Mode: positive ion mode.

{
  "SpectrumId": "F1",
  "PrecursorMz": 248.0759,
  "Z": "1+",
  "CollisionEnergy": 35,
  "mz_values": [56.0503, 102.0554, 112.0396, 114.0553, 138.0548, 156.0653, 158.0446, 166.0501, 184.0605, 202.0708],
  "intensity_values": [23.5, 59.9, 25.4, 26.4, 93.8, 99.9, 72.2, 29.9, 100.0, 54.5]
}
Ion C9H14NO7+, likely [M+H]+ of C9H13NO7; structure open. Likely class: Carboxylic acids and derivatives. Estimated probability 0.91. Observed at 10.0 min.
Assigned peaks: 202.0708 C8H12NO5+ (CH2O2 lost); 184.0605 C8H10NO4+ (CH2O2 + H2O lost); 166.0501 C8H8NO3+ (CH6O4 lost); 158.0446 C6H8NO4+ (C3H6O3 lost); 156.0653 C7H10NO3+ (C2H4O4 lost); 138.0548 C7H8NO2+; 114.0553 C5H8NO2+; 112.0396 C5H6NO2+; 102.0554 C4H8NO2+; 56.0503 C3H6N+
Candidates for C9H13NO7 [M+H]+, with the chance of each: CC(O)C(NC(=O)C(=O)CCC(=O)O)C(=O)O (in silico) 0.08; C=C(C(=O)O)C(OC(=O)C(N)C(C)O)C(=O)O 0.08; CC(O)C(NC(=O)CCC(=O)C(=O)O)C(=O)O (in silico) 0.03; not listed 0.81

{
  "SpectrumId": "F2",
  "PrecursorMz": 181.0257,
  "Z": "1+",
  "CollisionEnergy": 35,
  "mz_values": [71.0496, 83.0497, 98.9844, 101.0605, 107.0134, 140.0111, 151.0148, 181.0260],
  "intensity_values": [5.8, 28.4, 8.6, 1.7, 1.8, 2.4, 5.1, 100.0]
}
The ion is C5H10O5P+. Estimated probability 0.96. Observed at 2.4 min.
Assigned peaks: 181.0260 precursor; 151.0148 C4H8O4P+ (CH2O lost); 101.0605 C5H9O2+ (HPO3 lost); 98.9844 H4O4P+ (C5H6O lost); 83.0497 C5H7O+ (H3PO4 lost); 71.0496 C4H7O+
Candidates for C5H9O5P [M+H]+, with the chance of each: O=P12OCC(CO)(CO1)CO2 0.31; O=P1(O)OCC2(COC2)CO1 (in silico) 0.06; not listed 0.63

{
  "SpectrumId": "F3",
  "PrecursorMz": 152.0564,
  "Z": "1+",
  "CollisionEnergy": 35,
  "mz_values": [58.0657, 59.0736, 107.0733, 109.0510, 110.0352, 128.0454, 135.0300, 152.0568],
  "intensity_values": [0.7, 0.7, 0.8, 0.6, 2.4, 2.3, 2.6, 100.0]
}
The ion is C5H6N5O+. Likely class: Imidazopyrimidines. Possibly formed in the source. Estimated probability 1.00. Observed at 5.9 min.
Assigned peaks: 152.0568 precursor; 135.0300 C5H3N4O+ (NH3 lost); 110.0352 C4H4N3O+ (CH2N2 lost); 109.0510 C4H5N4+ (HNCO lost)

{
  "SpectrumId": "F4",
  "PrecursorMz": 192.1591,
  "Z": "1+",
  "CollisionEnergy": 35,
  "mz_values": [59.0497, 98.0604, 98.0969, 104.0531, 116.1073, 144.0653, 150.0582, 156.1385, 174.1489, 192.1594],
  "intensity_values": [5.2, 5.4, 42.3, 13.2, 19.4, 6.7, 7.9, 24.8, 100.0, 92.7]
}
Neutral formula C9H21NO3 ([M+H]+); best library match Triisopropanolamine, SMILES CC(O)CN(CC(C)O)CC(C)O. Isomers are not excluded. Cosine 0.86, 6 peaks. Observed at 2.3 min.
Assigned peaks: 192.1594 precursor; 174.1489 C9H20NO2+ (H2O lost); 156.1385 C9H18NO+ (2 H2O lost); 116.1073 C6H14NO+ (C3H8O2 lost); 98.0969 C6H12N+ (C3H10O3 lost); 59.0497 C3H7O+

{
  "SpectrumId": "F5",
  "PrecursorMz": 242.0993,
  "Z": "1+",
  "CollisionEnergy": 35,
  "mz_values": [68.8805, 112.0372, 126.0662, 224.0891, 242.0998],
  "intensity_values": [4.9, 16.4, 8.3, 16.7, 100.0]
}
Ion C9H17NNaO5+, likely [M+Na]+ of C9H17NO5; structure open. Estimated probability 0.92. Observed at 3.7 min.
Assigned peaks: 242.0998 precursor; 224.0891 C9H15NNaO4+ (H2O lost); 112.0372 C3H7NNaO2+
Candidates for C9H17NO5 [M+Na]+, with the chance of each: pantothenic acid, CC(C)(CO)C(O)C(=O)NCCC(=O)O 0.44; not listed 0.56

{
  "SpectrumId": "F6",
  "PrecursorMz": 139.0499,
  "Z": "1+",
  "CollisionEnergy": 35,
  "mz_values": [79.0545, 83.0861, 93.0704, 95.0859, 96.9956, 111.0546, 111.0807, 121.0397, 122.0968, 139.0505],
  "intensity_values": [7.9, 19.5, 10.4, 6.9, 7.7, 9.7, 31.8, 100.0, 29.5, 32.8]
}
Ion C6H7N2O2+, likely [M+H]+ of C6H6N2O2; structure open. Estimated probability 0.98. Observed at 2.9 min.
Assigned peaks: 139.0505 precursor; 121.0397 C6H5N2O+ (H2O lost); 111.0546 C5H7N2O+ (CO lost)
Candidates for C6H6N2O2 [M+H]+, with the chance of each: 2-aminonicotinic acid, Nc1ncccc1C(=O)O 0.41; Urocanic acid, O=C(O)C=Cc1cnc[nH]1 0.09; 1H-diazepine-4-carboxylic acid, O=C(O)C1=CC=CNN=C1 0.05; not listed 0.45

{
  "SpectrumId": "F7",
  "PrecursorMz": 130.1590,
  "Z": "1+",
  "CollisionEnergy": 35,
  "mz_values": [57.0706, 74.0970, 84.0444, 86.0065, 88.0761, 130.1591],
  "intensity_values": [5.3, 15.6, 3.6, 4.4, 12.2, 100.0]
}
The ion is C8H20N+. Likely class: Organonitrogen compounds. Estimated probability 1.00. Observed at 1.0 min.
Assigned peaks: 130.1591 precursor; 74.0970 C4H12N+ (C4H8 lost); 57.0706 C4H9+ (C4H11N lost)

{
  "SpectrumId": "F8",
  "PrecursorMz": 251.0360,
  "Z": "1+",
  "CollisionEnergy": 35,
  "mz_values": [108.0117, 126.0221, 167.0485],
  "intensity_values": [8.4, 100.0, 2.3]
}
The ion is C4H15N2O6S2+. Estimated probability 0.96. Observed at 7.3 min.
Assigned peaks: 126.0221 C2H8NO3S+; 108.0117 C2H6NO2S+

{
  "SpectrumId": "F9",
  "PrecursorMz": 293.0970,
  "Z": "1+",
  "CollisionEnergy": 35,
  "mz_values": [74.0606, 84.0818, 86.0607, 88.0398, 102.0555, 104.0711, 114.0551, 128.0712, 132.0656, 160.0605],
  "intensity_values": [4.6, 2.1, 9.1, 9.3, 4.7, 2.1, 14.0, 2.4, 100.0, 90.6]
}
[M+H]+, C10H16N2O8, O=C(O)CN(CCN(CC(=O)O)CC(=O)O)CC(=O)O, EDTA [level 2]. Belongs to Organic acids and derivatives > Carboxylic acids and derivatives. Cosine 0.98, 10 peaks. Observed at 9.2 min.
Assigned peaks: 160.0605 C6H10NO4+ from *CCN(CC(=O)O)CC(=O)O; 132.0656 C5H10NO3+; 114.0551 C5H8NO2+; 104.0711 C4H10NO2+; 102.0555 C4H8NO2+; 88.0398 C3H6NO2+; 86.0607 C4H8NO+; 74.0606 C3H8NO+

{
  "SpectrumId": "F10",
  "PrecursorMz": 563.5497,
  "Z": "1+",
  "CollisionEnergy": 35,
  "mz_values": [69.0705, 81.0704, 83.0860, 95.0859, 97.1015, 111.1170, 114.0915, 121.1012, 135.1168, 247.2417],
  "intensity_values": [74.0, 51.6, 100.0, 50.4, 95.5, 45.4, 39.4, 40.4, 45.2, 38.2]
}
The ion is C36H71N2O2+. Likely class: Fatty Acyls. Estimated probability 1.00. Observed at 1.8 min.
Assigned peaks: 247.2417 C18H31+; 135.1168 C10H15+; 121.1012 C9H13+; 114.0915 C6H12NO+; 111.1170 C8H15+; 97.1015 C7H13+; 95.0859 C7H11+; 83.0860 C6H11+; 81.0704 C6H9+; 69.0705 C5H9+

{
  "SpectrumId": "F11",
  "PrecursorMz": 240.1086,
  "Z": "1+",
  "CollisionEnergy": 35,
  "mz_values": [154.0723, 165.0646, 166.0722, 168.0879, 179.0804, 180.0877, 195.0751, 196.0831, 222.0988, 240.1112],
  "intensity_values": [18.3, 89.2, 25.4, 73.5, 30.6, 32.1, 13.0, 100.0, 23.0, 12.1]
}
C9H13N5O3, seen as [M+H]+. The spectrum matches Dihydrobiopterin, CC(O)C(O)C1=Nc2c(O)nc(=N)[nH]c2NC1 (MSI level 2). Regioisomers cannot be ruled out by MS2. Belongs to Pteridines and derivatives. Observed at 5.6 min.
Assigned peaks: 240.1112 precursor; 222.0988 C9H12N5O2+ (H2O lost); 196.0831 C7H10N5O2+ (C2H4O lost); 195.0751 C7H9N5O2+•; 180.0877 C7H10N5O+ (C2H4O2 lost); 168.0879 C6H10N5O+ (C3H4O2 lost); 166.0722 C6H8N5O+ from *C1=Nc2c(O)nc(=N)[nH]c2NC1; 165.0646 C6H7N5O+•; 154.0723 C5H8N5O+ (C4H6O2 lost)

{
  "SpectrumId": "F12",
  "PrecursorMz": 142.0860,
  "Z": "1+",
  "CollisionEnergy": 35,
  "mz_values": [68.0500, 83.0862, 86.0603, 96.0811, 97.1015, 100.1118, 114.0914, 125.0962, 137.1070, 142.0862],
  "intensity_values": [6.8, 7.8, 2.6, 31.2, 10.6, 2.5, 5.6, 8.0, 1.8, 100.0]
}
The ion is C7H12NO2+. Likely class: Carboxylic acids and derivatives. Estimated probability 1.00. Observed at 2.9 min.
Assigned peaks: 142.0862 precursor; 114.0914 C6H12NO+ (CO lost); 96.0811 C6H10N+ (CH2O2 lost); 86.0603 C4H8NO+ (C3H4O lost); 83.0862 C6H11+ (CHNO2 lost); 68.0500 C4H6N+ (C3H6O2 lost)

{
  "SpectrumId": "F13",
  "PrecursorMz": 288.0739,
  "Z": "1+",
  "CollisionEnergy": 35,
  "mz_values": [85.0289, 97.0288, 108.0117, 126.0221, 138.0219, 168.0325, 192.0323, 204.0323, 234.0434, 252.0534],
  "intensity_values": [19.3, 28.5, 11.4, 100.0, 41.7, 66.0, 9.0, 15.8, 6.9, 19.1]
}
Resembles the [M+H]+ spectrum of a known compound (O=S(=O)(O)CCNCC(O)C(O)C(O)CO, m/z 260.0798); the precursor differs by +CO. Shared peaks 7, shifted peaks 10. So [M+H]+ of C8H17NO8S. Treat the relationship as a lead only. Observed at 7.6 min.
Assigned peaks: 252.0534 C8H14NO6S+ (2 H2O lost); 234.0434 C8H12NO5S+ (3 H2O lost); 204.0323 C7H10NO4S+ (CH8O4 lost); 192.0323 C6H10NO4S+ (C2H8O4 lost); 168.0325 C4H10NO4S+; 138.0219 C3H8NO3S+; 126.0221 C2H8NO3S+; 108.0117 C2H6NO2S+; 97.0288 C5H5O2+

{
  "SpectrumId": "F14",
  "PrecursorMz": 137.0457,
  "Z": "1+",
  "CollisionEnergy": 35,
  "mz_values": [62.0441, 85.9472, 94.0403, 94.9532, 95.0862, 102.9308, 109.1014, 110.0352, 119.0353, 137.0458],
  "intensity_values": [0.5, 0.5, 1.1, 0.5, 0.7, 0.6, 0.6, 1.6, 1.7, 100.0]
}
Ion C5H5N4O+, likely [M+H]+ of C5H4N4O; structure open. Estimated probability 0.95. Observed at 3.9 min.
Assigned peaks: 137.0458 precursor; 119.0353 C5H3N4+ (H2O lost); 110.0352 C4H4N3O+ (HCN lost); 94.0403 C4H4N3+ (HNCO lost)
Candidates for C5H4N4O [M+H]+, with the chance of each: Hypoxanthine, Oc1ncnc2nc[nH]c12 0.48; Allopurinol, Oc1ncnc2n[nH]cc12 0.11; 2-Hydroxypurine, O=c1ncc2[nH]cnc2[nH]1 0.07; not listed 0.34

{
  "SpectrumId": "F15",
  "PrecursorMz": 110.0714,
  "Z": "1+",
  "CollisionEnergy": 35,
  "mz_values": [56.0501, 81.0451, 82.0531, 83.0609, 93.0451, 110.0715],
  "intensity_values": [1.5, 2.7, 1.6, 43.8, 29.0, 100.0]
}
The ion is C5H8N3+. Possibly formed in the source. Estimated probability 1.00. Observed at 7.0 min.
Assigned peaks: 110.0715 precursor; 93.0451 C5H5N2+ (NH3 lost); 83.0609 C4H7N2+ (HCN lost); 81.0451 C4H5N2+ (CH3N lost)

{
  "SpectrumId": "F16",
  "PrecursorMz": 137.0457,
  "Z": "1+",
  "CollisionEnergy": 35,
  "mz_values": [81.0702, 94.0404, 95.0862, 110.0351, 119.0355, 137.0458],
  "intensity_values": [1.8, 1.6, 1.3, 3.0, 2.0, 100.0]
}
Ion C5H5N4O+, likely [M+H]+ of C5H4N4O; structure open. Likely class: Imidazopyrimidines. Estimated probability 1.00. Observed at 8.8 min.
Assigned peaks: 137.0458 precursor; 119.0355 C5H3N4+ (H2O lost); 110.0351 C4H4N3O+ (HCN lost); 94.0404 C4H4N3+ (HNCO lost)
Candidates for C5H4N4O [M+H]+, with the chance of each: Hypoxanthine, Oc1ncnc2nc[nH]c12 0.34; Allopurinol, Oc1ncnc2n[nH]cc12 0.07; not listed 0.59

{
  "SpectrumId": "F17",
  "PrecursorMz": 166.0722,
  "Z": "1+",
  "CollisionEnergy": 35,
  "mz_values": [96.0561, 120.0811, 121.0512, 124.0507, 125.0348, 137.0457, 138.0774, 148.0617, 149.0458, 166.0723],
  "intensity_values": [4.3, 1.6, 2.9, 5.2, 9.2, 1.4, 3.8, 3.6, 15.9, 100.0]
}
The ion is C6H8N5O+. Possibly formed in the source. Estimated probability 1.00. Observed at 5.6 min.
Assigned peaks: 166.0723 precursor; 149.0458 C6H5N4O+ (NH3 lost); 148.0617 C6H6N5+ (H2O lost); 138.0774 C5H8N5+ (CO lost); 137.0457 C5H5N4O+ (CH3N lost); 124.0507 C5H6N3O+ (CH2N2 lost); 121.0512 C5H5N4+ (CH3NO lost); 96.0561 C4H6N3+ (C2H2N2O lost)

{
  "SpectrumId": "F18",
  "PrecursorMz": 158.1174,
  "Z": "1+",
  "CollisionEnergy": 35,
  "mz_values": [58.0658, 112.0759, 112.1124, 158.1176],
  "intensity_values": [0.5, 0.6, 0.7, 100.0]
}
The ion is C8H16NO2+. Estimated probability 0.99. Observed at 3.5 min.
Assigned peaks: 158.1176 precursor; 112.1124 C7H14N+ (CH2O2 lost); 112.0759 C6H10NO+ (C2H6O lost); 58.0658 C3H8N+

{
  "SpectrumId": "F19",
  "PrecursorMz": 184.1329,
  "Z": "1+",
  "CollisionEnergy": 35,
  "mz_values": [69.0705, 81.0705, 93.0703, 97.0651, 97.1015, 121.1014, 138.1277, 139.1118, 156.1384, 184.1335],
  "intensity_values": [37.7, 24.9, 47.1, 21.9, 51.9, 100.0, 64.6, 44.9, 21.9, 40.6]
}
The ion is C10H18NO2+. Estimated probability 1.00. Observed at 2.3 min.
Assigned peaks: 184.1335 precursor; 156.1384 C9H18NO+ (CO lost); 139.1118 C9H15O+ (CH3NO lost); 138.1277 C9H16N+ (CH2O2 lost); 121.1014 C9H13+ (CH5NO2 lost); 97.1015 C7H13+ (C3H5NO2 lost); 97.0651 C6H9O+ (C4H9NO lost); 93.0703 C7H9+ (C3H9NO2 lost); 81.0705 C6H9+; 69.0705 C5H9+

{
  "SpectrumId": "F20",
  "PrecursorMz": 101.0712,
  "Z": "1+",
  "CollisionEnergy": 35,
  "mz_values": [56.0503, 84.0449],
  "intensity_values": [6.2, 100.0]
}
The ion is C4H9N2O+. Estimated probability 1.00. Observed at 7.3 min.
Assigned peaks: 84.0449 C4H6NO+ (NH3 lost); 56.0503 C3H6N+ (CH3NO lost)

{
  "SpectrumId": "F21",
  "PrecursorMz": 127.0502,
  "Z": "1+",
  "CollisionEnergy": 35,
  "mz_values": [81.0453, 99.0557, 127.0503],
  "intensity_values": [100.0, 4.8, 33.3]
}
The ion is C5H7N2O2+. Estimated probability 0.99. Observed at 5.5 min.
Assigned peaks: 127.0503 precursor; 99.0557 C4H7N2O+ (CO lost); 81.0453 C4H5N2+ (CH2O2 lost)
Candidates for C5H6N2O2 [M+H]+, with the chance of each: 1-Imidazoleacetic acid, O=C(O)Cn1ccnc1 0.11; 4-imidazoleacetic acid, O=C(O)Cc1cnc[nH]1 0.11; not listed 0.78

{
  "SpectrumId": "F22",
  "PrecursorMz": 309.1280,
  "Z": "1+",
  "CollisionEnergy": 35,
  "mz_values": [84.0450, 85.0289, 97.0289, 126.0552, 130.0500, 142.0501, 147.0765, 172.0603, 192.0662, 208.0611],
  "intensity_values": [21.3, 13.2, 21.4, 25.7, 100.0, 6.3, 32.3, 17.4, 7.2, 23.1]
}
Ion C11H21N2O8+, likely [M+H]+ of C11H20N2O8; structure open. Likely class: Carboxylic acids and derivatives. Estimated probability 0.97. Observed at 7.3 min.
Assigned peaks: 208.0611 C10H10NO4+; 192.0662 C10H10NO3+; 172.0603 C7H10NO4+; 147.0765 C5H11N2O3+; 142.0501 C6H8NO3+; 130.0500 C5H8NO3+; 126.0552 C6H8NO2+; 97.0289 C5H5O2+; 85.0289 C4H5O2+; 84.0450 C4H6NO+
Candidates for C11H20N2O8 [M+H]+, with the chance of each: NC(=O)CCC(NCC1(O)OCC(O)C(O)C1O)C(=O)O 0.12; NC(=O)CCC(NCC(=O)C(O)C(O)C(O)CO)C(=O)O 0.10; NC(=O)CCC(NC(C=O)C(O)C(O)C(O)CO)C(=O)O (in silico) 0.09; NC(=O)CCC(NC1OC(CO)C(O)C(O)C1O)C(=O)O 0.05; not listed 0.64

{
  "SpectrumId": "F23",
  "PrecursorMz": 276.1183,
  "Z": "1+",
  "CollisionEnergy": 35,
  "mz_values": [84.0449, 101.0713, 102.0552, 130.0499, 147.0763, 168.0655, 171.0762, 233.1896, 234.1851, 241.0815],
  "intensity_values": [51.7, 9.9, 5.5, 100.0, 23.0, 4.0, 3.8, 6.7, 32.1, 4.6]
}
The ion is C10H18N3O6+. Likely class: Carboxylic acids and derivatives. Estimated probability 1.00. Observed at 8.6 min.
Assigned peaks: 241.0815 C10H13N2O5+ (H2O + NH3 lost); 168.0655 C8H10NO3+; 147.0763 C5H11N2O3+; 130.0499 C5H8NO3+; 102.0552 C4H8NO2+; 101.0713 C4H9N2O+; 84.0449 C4H6NO+

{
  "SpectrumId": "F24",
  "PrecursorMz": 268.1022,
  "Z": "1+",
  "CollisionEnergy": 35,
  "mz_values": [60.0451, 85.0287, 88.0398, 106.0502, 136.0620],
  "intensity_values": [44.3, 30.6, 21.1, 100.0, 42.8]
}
Ion C9H18NO8+, likely [M+H]+ of C9H17NO8; structure open. Estimated probability 0.97. Observed at 8.9 min.
Assigned peaks: 106.0502 C3H8NO3+; 88.0398 C3H6NO2+; 85.0287 C4H5O2+; 60.0451 C2H6NO+
Candidates for C9H17NO8 [M+H]+, with the chance of each: O-(alpha-mannosyl)-serine, NC(COC1OC(CO)C(O)C(O)C1O)C(=O)O 0.15; O=C(O)C(CO)NC1OC(CO)C(O)C(O)C1O 0.15; not listed 0.70

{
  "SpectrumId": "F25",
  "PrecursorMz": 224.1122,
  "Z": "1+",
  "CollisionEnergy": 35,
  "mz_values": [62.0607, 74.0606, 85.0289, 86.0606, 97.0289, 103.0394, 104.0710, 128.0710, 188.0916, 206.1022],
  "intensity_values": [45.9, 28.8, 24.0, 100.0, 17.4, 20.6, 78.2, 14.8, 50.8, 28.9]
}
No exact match. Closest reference: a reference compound, CC(NC(C=O)C(O)C(O)C(O)CO)C(O)O ([M+H]+ 254.1234), shifted by -30.0106 (-CH2O). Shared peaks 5, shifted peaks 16. Ion C8H18NO6+, neutral C8H17NO6. The formula is firmer than the structure. Observed at 5.9 min.
Assigned peaks: 206.1022 C8H16NO5+ (H2O lost); 188.0916 C8H14NO4+ (2 H2O lost); 128.0710 C6H10NO2+ (C2H8O4 lost); 104.0710 C4H10NO2+; 103.0394 C4H7O3+; 97.0289 C5H5O2+; 86.0606 C4H8NO+; 85.0289 C4H5O2+; 74.0606 C3H8NO+; 62.0607 C2H8NO+

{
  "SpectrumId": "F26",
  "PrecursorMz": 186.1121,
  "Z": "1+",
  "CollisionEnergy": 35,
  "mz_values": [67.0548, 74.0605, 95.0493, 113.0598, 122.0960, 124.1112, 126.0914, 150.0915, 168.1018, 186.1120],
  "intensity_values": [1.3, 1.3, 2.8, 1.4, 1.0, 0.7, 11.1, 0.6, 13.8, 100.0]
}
Ion C9H16NO3+, likely [M+H]+ of C9H15NO3; structure open. Estimated probability 0.87. Observed at 4.5 min.
Assigned peaks: 186.1120 precursor; 168.1018 C9H14NO2+ (H2O lost); 150.0915 C9H12NO+ (2 H2O lost); 126.0914 C7H12NO+ (C2H4O2 lost); 124.1112 C8H14N+ (CH2O3 lost); 122.0960 C8H12N+ (CH2O2 + H2O lost); 113.0598 C6H9O2+ (C3H7NO lost); 95.0493 C6H7O+ (C3H9NO2 lost); 74.0605 C3H8NO+; 67.0548 C5H7+
Candidates for C9H15NO3 [M+H]+, with the chance of each: Ecgonine, CN1C2CCC1C(C(=O)O)C(O)C2 0.38; 2-[(1R,5S)-3-oxa-9-azabicyclo[3.3.1]nonan-7-yl]acetic acid, O=C(O)CC1CC2COCC(C1)N2 0.06; not listed 0.56

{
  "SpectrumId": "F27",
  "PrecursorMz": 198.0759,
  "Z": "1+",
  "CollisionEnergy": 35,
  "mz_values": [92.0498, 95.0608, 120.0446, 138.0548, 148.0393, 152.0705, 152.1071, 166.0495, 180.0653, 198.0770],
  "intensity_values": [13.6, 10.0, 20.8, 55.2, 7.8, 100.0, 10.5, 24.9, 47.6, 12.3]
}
Ion C9H12NO4+, likely [M+H]+ of C9H11NO4; structure open. Estimated probability 0.88. Observed at 2.1 min.
Assigned peaks: 198.0770 precursor; 180.0653 C9H10NO3+ (H2O lost); 166.0495 C8H8NO3+ (CH4O lost); 152.0705 C8H10NO2+ (CH2O2 lost); 148.0393 C8H6NO2+ (CH6O2 lost); 138.0548 C7H8NO2+ (C2H4O2 lost); 120.0446 C7H6NO+ (C2H6O3 lost); 92.0498 C6H6N+

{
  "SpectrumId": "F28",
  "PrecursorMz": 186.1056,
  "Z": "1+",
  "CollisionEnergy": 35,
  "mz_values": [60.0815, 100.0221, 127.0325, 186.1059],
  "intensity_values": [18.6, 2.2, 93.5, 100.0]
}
The ion is C8H16N3S+. Possibly formed in the source. Estimated probability 1.00. Observed at 7.2 min.
Assigned peaks: 186.1059 precursor; 127.0325 C5H7N2S+ (C3H9N lost); 60.0815 C3H10N+

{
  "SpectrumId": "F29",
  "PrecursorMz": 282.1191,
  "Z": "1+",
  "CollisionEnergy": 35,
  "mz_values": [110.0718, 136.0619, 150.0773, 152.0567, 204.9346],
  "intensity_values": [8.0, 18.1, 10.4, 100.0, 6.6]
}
Ion C11H16N5O4+, likely [M+H]+ of C11H15N5O4; structure open. Estimated probability 0.96. Observed at 5.5 min.
Assigned peaks: 152.0567 C5H6N5O+; 150.0773 C6H8N5+; 136.0619 C5H6N5+; 110.0718 C5H8N3+

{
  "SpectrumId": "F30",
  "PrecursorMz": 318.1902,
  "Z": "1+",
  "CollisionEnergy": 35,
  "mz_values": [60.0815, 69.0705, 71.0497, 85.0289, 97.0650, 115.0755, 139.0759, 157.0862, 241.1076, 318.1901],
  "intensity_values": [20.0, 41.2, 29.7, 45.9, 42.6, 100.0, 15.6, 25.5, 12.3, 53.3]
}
[M+H]+ of CAR 8:1;O2, C15H27NO6 (rule-based lipid annotation). Only the carbons, unsaturation and extra oxygens of the chain are known. Observed at 4.2 min.
Assigned peaks: 318.1901 precursor; 241.1076 C12H17O5+ (C3H11NO lost); 157.0862 C8H13O3+; 139.0759 C8H11O2+; 115.0755 C6H11O2+; 97.0650 C6H9O+; 85.0289 C4H5O2+; 71.0497 C4H7O+; 69.0705 C5H9+; 60.0815 C3H10N+

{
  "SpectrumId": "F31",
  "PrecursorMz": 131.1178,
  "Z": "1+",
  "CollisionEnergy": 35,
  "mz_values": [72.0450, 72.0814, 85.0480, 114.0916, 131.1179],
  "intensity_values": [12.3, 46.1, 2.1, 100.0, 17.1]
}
C6H14N2O, seen as [M+H]+; assigned to N-acetylputrescine, CC(=O)NCCCCN. Likely class: Carboximidic acids and derivatives. Estimated probability 1.00. Observed at 9.0 min.
Assigned peaks: 131.1179 precursor; 114.0916 C6H12NO+ (NH3 lost); 72.0814 C4H10N+ from *CCCCN; 72.0450 C3H6NO+ (C3H9N lost)
Candidates for C6H14N2O [M+H]+, with the chance of each: N-acetylputrescine, CC(=O)NCCCCN 1.00; not listed 0.00

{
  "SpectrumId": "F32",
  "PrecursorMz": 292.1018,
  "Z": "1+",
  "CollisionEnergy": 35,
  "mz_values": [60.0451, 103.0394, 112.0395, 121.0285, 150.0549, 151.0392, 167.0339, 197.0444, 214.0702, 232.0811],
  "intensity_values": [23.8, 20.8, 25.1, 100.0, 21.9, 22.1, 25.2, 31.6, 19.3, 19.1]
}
C11H19NO9, seen as [M+H-H2O]+. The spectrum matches N-acetylneuraminate, O=C(C)NC1C(O)CC(O)(C(=O)O)OC1C(O)C(O)CO (MSI level 2). (Organooxygen compounds). Observed at 6.9 min.
Assigned peaks: 232.0811 C9H14NO6+ (C2H4O2 lost); 214.0702 C9H12NO5+ (C2H6O3 lost); 197.0444 C9H9O5+ (C2H9NO3 lost); 167.0339 C8H7O4+; 151.0392 C8H7O3+; 150.0549 C8H8NO2+; 121.0285 C7H5O2+; 112.0395 C5H6NO2+; 103.0394 C4H7O3+; 60.0451 C2H6NO+

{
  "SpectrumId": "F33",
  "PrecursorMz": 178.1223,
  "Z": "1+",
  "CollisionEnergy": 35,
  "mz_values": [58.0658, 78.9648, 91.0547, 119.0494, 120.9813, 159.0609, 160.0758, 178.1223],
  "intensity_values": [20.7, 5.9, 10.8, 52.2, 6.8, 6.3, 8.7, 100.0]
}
The ion is C11H16NO+. Estimated probability 1.00. Observed at 0.2 min.
Assigned peaks: 178.1223 precursor; 119.0494 C8H7O+ (C3H9N lost); 91.0547 C7H7+ (C4H9NO lost); 58.0658 C3H8N+
Candidates for C11H16NO [M]+, with the chance of each: (3-formylphenyl)methyl-trimethylazanium, C[N+](C)(C)Cc1cccc(C=O)c1 0.34; (2-formylphenyl)methyl-trimethylazanium, C[N+](C)(C)Cc1ccccc1C=O 0.27; trimethyl(phenacyl)azanium, C[N+](C)(C)CC(=O)c1ccccc1 0.16; (4-formylphenyl)methyl-trimethylazanium, C[N+](C)(C)Cc1ccc(C=O)cc1 0.04; not listed 0.19

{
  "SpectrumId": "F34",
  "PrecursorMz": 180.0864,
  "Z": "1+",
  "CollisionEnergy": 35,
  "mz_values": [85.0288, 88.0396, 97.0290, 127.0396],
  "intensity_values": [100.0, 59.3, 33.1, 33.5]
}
The ion is C6H14NO5+. Estimated probability 0.98. Observed at 6.5 min.
Assigned peaks: 127.0396 C6H7O3+ (2 H2O + NH3 lost); 97.0290 C5H5O2+ (CH9NO3 lost); 88.0396 C3H6NO2+ (C3H8O3 lost); 85.0288 C4H5O2+ (C2H9NO3 lost)
Candidates for C6H13NO5 [M+H]+, with the chance of each: 2-amino-6-(hydroxymethyl)oxane-3,4,5-triol, NC1OC(CO)C(O)C(O)C1O 0.33; 3,4,5,6-tetrahydroxyhexanamide, NC(=O)CC(O)C(O)C(O)CO 0.04; not listed 0.63

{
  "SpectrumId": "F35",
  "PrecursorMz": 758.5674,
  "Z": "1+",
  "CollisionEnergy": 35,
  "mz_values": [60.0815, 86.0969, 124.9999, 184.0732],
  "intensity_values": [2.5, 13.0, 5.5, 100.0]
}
[M+H]+ of PC 34:2, C42H80NO8P. Estimated probability 0.98. Observed at 1.7 min.
Assigned peaks: 184.0732 C5H15NO4P+; 124.9999 C2H6O4P+; 86.0969 C5H12N+

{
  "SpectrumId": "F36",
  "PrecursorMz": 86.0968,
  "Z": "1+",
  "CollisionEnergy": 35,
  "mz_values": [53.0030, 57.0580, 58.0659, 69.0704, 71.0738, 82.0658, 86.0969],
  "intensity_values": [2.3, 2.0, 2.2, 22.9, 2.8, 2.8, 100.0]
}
The ion is C5H12N+. Estimated probability 1.00. Observed at 4.4 min.
Assigned peaks: 86.0969 precursor; 69.0704 C5H9+ (NH3 lost); 58.0659 C3H8N+ (C2H4 lost)

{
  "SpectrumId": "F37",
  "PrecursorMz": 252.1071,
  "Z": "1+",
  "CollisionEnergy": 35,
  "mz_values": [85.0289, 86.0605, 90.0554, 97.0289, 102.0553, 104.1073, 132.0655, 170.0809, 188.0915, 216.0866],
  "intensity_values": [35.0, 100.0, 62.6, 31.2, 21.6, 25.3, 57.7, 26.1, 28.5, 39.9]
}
Ion C9H18NO7+, likely [M+H]+ of C9H17NO7; structure open. Estimated probability 0.99. Observed at 6.7 min.
Assigned peaks: 216.0866 C9H14NO5+ (2 H2O lost); 188.0915 C8H14NO4+ (CH2O2 + H2O lost); 170.0809 C8H12NO3+ (CH6O4 lost); 132.0655 C5H10NO3+; 104.1073 C5H14NO+; 102.0553 C4H8NO2+; 97.0289 C5H5O2+; 90.0554 C3H8NO2+; 86.0605 C4H8NO+; 85.0289 C4H5O2+
Candidates for C9H17NO7 [M+H]+, with the chance of each: CC(NC(C=O)C(O)C(O)C(O)CO)C(=O)O 0.10; N-(1-deoxy-fructopyranos-1-yl)-alanine betaine, CC(NCC1(O)OCC(O)C(O)C1O)C(=O)O 0.06; N-(1-Deoxy-1-fructosyl)alanine, CC(NCC1(O)OC(CO)C(O)C1O)C(=O)O 0.05; not listed 0.79

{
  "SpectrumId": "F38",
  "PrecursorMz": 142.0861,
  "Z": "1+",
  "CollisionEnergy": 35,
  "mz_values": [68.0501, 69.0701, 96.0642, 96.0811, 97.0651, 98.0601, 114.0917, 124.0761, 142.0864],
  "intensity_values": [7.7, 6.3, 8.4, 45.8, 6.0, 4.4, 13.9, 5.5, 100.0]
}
The ion is C7H12NO2+. Estimated probability 1.00. Observed at 3.3 min.
Assigned peaks: 142.0864 precursor; 124.0761 C7H10NO+ (H2O lost); 114.0917 C6H12NO+ (CO lost); 98.0601 C5H8NO+ (C2H4O lost); 97.0651 C6H9O+ (CH3NO lost); 96.0811 C6H10N+ (CH2O2 lost); 69.0701 C5H9+ (C2H3NO2 lost); 68.0501 C4H6N+ (C3H6O2 lost)

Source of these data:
Source: Mus musculus
Mass spectrometer: Thermo Q Exactive Orbitrap
Sample metadata: material: placenta; genotype: wild type; method: HILIC, polarity switching, 13C-glucose tracing; chromatography: HILIC; SeQuant ZIC-HILIC (150 x 2.1mm,5um)
Data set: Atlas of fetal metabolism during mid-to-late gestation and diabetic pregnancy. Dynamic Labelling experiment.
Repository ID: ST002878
